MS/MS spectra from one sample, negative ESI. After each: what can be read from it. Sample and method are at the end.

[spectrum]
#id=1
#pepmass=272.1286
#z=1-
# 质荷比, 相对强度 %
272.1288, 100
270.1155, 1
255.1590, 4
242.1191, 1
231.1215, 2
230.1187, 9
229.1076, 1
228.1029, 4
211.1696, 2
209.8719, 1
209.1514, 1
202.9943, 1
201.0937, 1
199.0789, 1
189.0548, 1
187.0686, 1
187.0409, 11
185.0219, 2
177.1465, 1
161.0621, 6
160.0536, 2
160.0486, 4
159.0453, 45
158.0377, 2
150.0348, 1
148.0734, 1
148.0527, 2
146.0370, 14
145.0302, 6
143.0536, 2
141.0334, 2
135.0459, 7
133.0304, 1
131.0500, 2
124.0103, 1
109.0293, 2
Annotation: The ion is C16H18NO3-. Confidence 1.00. tR 6.4 min. Energy setting: 15.
Peak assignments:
135.0459 = C8H7O2-
145.0302 = C9H5O2-
159.0453 = C10H7O2-
161.0621 = C10H9O2-
187.0409 = C11H7O3- (loss of C5H11N)
228.1029 = C14H14NO2- (loss of C2H4O)
230.1187 = C14H16NO2- (loss of C2H2O)
272.1288 = C16H18NO3- precursor

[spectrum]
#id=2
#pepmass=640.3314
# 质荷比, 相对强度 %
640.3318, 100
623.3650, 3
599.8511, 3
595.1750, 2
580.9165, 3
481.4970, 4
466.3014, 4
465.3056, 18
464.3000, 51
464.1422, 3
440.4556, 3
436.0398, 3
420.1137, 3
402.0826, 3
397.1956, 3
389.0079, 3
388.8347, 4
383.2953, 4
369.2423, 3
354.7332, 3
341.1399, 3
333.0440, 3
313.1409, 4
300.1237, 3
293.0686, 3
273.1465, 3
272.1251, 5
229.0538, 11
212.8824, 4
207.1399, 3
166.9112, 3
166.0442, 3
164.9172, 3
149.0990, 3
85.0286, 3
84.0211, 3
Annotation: Unassigned. tR 6.6 min. Energy setting: 15.

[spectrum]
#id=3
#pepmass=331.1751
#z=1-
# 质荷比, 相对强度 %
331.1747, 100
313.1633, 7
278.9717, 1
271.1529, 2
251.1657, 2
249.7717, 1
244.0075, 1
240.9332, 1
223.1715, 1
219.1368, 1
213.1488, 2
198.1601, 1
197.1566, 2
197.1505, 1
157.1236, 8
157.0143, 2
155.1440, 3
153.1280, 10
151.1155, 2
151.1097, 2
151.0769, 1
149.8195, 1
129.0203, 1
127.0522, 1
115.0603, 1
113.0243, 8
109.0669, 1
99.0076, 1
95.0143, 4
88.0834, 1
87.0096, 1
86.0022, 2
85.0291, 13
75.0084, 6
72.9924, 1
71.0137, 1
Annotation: The ion is C16H27O7-. Confidence 0.99. tR 6.9 min. Energy setting: 15.
Peak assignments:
71.0137 = C3H3O2-
72.9924 = C2HO3-
75.0084 = C2H3O3-
85.0291 = C4H5O2-
87.0096 = C3H3O3-
95.0143 = C5H3O2-
99.0076 = C4H3O3-
109.0669 = C7H9O-
113.0243 = C5H5O3-
129.0203 = C5H5O4-
151.0769 = C9H11O2-
153.1280 = C10H17O-
155.1440 = C10H19O-
157.0143 = C6H5O5-
157.1236 = C9H17O2-
197.1566 = C12H21O2-
213.1488 = C12H21O3-
223.1715 = C14H23O2-
251.1657 = C15H23O3- (loss of CH4O4)
313.1633 = C16H25O6- (loss of H2O)
331.1747 = C16H27O7- precursor

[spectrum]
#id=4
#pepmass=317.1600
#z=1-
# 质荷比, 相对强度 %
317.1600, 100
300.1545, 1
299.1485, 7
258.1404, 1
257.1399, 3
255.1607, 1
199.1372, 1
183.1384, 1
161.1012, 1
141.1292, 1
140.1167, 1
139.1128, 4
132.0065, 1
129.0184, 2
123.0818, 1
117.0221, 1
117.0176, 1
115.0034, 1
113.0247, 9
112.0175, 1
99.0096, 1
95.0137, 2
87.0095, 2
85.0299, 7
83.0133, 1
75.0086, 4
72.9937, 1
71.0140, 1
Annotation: Best ion formula, uncertain: C15H25O7-. Confidence 0.88. tR 6.5 min. Energy setting: 15.
Peak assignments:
71.0140 = C3H3O2-
72.9937 = C2HO3-
75.0086 = C2H3O3-
83.0133 = C4H3O2-
85.0299 = C4H5O2-
87.0095 = C3H3O3-
95.0137 = C5H3O2-
99.0096 = C4H3O3-
113.0247 = C5H5O3-
115.0034 = C4H3O4-
123.0818 = C8H11O-
129.0184 = C5H5O4-
139.1128 = C9H15O-
141.1292 = C9H17O-
183.1384 = C11H19O2-
255.1607 = C14H23O4- (loss of CH2O3)
257.1399 = C13H21O5- (loss of C2H4O2)
299.1485 = C15H23O6- (loss of H2O)
317.1600 = C15H25O7- precursor

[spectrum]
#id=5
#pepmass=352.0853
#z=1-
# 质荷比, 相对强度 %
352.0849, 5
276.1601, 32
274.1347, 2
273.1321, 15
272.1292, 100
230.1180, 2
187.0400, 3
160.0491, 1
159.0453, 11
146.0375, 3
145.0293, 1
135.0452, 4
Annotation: C16H18NO6S-; most likely C16H19NO6S as [M-H]-. No structure assigned. Confidence 0.95. tR 6.4 min. Energy setting: 15.
Peak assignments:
159.0453 = C10H7O2-
272.1292 = C16H18NO3- (loss of SO3)
352.0849 = C16H18NO6S- precursor

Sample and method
Instrument: Waters SYNAPT G2-S
